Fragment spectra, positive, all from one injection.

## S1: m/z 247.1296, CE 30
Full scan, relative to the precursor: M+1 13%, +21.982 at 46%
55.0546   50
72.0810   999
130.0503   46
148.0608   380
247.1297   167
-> [M+H]+, C10H18N2O5, CC(C)C(N)C(=O)NC(CCC(=O)O)C(=O)O, Val-Glu [level 2]. It comes off at 505 s.

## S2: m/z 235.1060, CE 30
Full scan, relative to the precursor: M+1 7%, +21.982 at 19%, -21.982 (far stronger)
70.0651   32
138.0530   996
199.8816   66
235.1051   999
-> Ion C10H16N2NaO3+, likely [M+Na]+ of C10H16N2O3; structure open. Likely class: Carboxylic acids and derivatives. This ion alone may not settle the call. (p = 0.93). It comes off at 483 s.

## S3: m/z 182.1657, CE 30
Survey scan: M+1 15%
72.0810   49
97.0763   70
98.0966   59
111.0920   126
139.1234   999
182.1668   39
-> Ion C10H20N3+, likely [M+H]+ of C10H19N3; structure open. (p = 0.82). It comes off at 481 s.

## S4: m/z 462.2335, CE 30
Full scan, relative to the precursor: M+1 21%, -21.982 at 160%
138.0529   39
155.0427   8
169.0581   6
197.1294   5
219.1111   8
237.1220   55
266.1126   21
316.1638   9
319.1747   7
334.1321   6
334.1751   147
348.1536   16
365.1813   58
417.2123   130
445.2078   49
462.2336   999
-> Ion C20H33N5NaO6+, likely [M+Na]+ of C20H33N5O6; structure open. (p = 0.98). It comes off at 495 s.
Ranked candidates for C20H33N5O6 [M+Na]+: CC(C)C(NC(=O)C1CCCN1)C(=O)N1CCCC1C(=O)NC(CCC(N)=O)C(=O)O (in silico) 0.13; other 0.87

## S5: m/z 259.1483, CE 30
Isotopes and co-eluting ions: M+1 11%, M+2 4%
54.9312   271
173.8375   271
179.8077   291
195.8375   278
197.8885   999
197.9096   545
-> Unknown. It comes off at 468 s.

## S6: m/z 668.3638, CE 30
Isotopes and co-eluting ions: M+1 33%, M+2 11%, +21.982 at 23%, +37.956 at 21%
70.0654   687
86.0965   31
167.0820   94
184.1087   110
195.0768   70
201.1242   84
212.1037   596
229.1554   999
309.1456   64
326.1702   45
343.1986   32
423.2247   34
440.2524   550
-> Ion C30H50N7O10+, likely [M+H]+ of C30H49N7O10; structure open. (p = 1.00). It comes off at 482 s.

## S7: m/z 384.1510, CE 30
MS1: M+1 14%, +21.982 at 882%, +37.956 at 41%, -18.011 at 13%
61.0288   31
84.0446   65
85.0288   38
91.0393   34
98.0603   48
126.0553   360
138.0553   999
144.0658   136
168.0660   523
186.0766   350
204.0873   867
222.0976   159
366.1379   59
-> [M+H]+ of C14H25NO11: Gal.beta.1-4GlcNAc, CC(=O)NC1C(O)OC(CO)C(OC2OC(CO)C(O)C(O)C2O)C1O, or an isomer much like it. (p = 1.00). It comes off at 503 s.
Ranked candidates for C14H25NO11 [M+H]+: Gal.beta.1-4GlcNAc, CC(=O)NC1C(O)OC(CO)C(OC2OC(CO)C(O)C(O)C2O)C1O 0.18; Glycan Lacto-N-biose, CC(=O)NC1C(O)OC(CO)C(O)C1OC1OC(CO)C(O)C(O)C1O 0.14; beta-Galp-(1->6)-GlcNAcp, CC(=O)NC1C(O)OC(COC2OC(CO)C(O)C(O)C2O)C(O)C1O 0.07; beta-GalpNAc-(1->2)-Galp, CC(=O)NC1C(OC2C(O)OC(CO)C(O)C2O)OC(CO)C(O)C1O 0.03; other 0.58

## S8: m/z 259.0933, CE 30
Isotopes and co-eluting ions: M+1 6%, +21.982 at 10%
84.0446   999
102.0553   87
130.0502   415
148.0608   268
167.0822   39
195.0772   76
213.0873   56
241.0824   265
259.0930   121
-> The ion is C10H15N2O6+. Likely class: Carboxylic acids and derivatives. (p = 1.00). It comes off at 477 s.

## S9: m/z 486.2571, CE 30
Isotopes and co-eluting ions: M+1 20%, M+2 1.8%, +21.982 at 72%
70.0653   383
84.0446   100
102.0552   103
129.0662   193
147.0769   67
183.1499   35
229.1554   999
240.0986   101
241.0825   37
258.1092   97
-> The ion is C21H36N5O8+. (p = 0.97). It comes off at 503 s.

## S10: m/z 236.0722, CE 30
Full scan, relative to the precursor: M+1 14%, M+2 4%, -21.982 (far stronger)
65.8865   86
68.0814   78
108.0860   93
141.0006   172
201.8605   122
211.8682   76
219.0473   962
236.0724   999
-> Unknown. It comes off at 469 s.

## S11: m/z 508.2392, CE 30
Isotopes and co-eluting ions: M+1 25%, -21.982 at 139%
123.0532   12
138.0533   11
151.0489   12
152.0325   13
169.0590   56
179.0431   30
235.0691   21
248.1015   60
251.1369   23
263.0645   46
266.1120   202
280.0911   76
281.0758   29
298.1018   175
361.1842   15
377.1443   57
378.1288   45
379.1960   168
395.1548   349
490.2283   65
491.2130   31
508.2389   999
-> Ion C21H35N5NaO8+, likely [M+Na]+ of C21H35N5O8; structure open. (p = 0.92). It comes off at 503 s.

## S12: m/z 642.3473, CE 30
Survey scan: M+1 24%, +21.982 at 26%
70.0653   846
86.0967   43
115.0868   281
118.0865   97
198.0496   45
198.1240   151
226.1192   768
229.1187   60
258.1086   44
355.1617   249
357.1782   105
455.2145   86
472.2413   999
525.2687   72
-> Ion C28H48N7O10+, likely [M+H]+ of C28H47N7O10; structure open. (p = 0.98). It comes off at 486 s.

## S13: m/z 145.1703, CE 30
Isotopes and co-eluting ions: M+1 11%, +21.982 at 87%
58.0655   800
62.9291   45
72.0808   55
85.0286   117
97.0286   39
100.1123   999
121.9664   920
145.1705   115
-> Ion C8H21N2+, likely [M+H]+ of C8H20N2; structure open. (p = 0.99). It comes off at 480 s.
Ranked candidates for C8H20N2 [M+H]+: 1-N,1-N,3-N,3-N-tetramethylbutane-1,3-diamine, CC(CCN(C)C)N(C)C 0.12; 1-N,3-N-diethylbutane-1,3-diamine, CCNCCC(C)NCC 0.03; other 0.85

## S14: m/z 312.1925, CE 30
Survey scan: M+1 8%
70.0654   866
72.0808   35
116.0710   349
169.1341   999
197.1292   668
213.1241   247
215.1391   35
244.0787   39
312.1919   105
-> [M+H]+ of Val-pro-pro (C15H25N3O4); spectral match. CC(C)C(N)C(=O)N1CCCC1C(=O)N1CCCC1C(=O)O. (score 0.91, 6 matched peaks). It comes off at 464 s.

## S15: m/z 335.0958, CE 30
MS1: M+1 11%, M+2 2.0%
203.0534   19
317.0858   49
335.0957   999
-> The ion is C11H20NaO10+. (p = 0.99). It comes off at 494 s.
Ranked candidates for C11H20O10 [M+Na]+: Vicianose, OC1COC(OCC2OC(O)C(O)C(O)C2O)C(O)C1O 0.14; sambubiose, OCC1OC(O)C(OC2OCC(O)C(O)C2O)C(O)C1O 0.14; OCC1OC(O)(CO)C(OC2OCC(O)C(O)C2O)C1O 0.10; Arabino-galactose, OCC1OC(O)C(O)C(OC2OCC(O)C(O)C2O)C1O 0.05; beta-Gal-(1->3)-Ara, OCC1OC(OC2C(O)COC(O)C2O)C(O)C(O)C1O 0.04; other 0.53

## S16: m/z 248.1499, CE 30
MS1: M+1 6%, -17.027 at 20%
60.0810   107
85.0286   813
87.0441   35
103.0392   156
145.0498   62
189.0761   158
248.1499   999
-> C11H21NO5, seen as [M+H]+: CAR 4:0;O. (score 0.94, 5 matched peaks). It comes off at 459 s.

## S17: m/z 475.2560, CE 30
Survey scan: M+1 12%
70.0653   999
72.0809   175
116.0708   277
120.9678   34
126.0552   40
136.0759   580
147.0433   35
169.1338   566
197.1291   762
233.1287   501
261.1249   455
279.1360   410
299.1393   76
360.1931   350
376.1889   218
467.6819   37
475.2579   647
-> Ion C24H35N4O6+, likely [M+H]+ of C24H34N4O6; structure open. (p = 0.97). It comes off at 454 s.
Ranked candidates for C24H34N4O6 [M+H]+: CC(C)C(N)C(=O)N1CCCC1C(=O)NC(Cc1ccc(O)cc1)C(=O)N1CCCC1C(=O)O (in silico) 0.23; other 0.77

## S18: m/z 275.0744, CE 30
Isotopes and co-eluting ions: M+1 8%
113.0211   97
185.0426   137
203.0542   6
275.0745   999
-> Ion C9H16NaO8+, likely [M+Na]+ of C9H16O8; structure open. (p = 0.99). It comes off at 502 s.

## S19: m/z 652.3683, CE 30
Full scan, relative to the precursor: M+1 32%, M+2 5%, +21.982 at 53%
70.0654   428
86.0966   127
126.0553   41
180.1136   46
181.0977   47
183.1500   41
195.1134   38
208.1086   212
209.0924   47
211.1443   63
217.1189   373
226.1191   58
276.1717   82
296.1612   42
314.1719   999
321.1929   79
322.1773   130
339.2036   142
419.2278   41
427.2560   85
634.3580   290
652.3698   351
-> Ion C30H50N7O9+, likely [M+H]+ of C30H49N7O9; structure open. (p = 0.97). It comes off at 494 s.
Ranked candidates for C30H49N7O9 [M+H]+: CC(C)CC(NC(=O)C1CCCN1C(=O)C(N)CCC(N)=O)C(=O)N1CCCC1C(=O)N1CCCC1C(=O)NC(C(=O)O)C(C)O (in silico) 0.16; other 0.84

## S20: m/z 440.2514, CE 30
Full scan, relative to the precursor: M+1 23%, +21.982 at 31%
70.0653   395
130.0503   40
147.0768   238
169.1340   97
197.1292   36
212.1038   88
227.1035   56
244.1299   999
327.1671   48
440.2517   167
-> Ion C20H34N5O6+, likely [M+H]+ of C20H33N5O6; structure open. (p = 0.99). It comes off at 493 s.
Ranked candidates for C20H33N5O6 [M+H]+: CC(C)C(NC(=O)C1CCCN1)C(=O)N1CCCC1C(=O)NC(CCC(N)=O)C(=O)O (in silico) 0.22; other 0.78

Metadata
Source: Homo sapiens
Acquired on: Thermo Q Exactive Plus Orbitrap
Study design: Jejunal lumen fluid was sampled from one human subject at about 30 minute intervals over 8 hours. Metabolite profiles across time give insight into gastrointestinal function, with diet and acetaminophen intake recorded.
This injection: material: jejunum lumen supernatant; method: HILIC, positive mode; time: time point 17; factor: Time point 17
Project: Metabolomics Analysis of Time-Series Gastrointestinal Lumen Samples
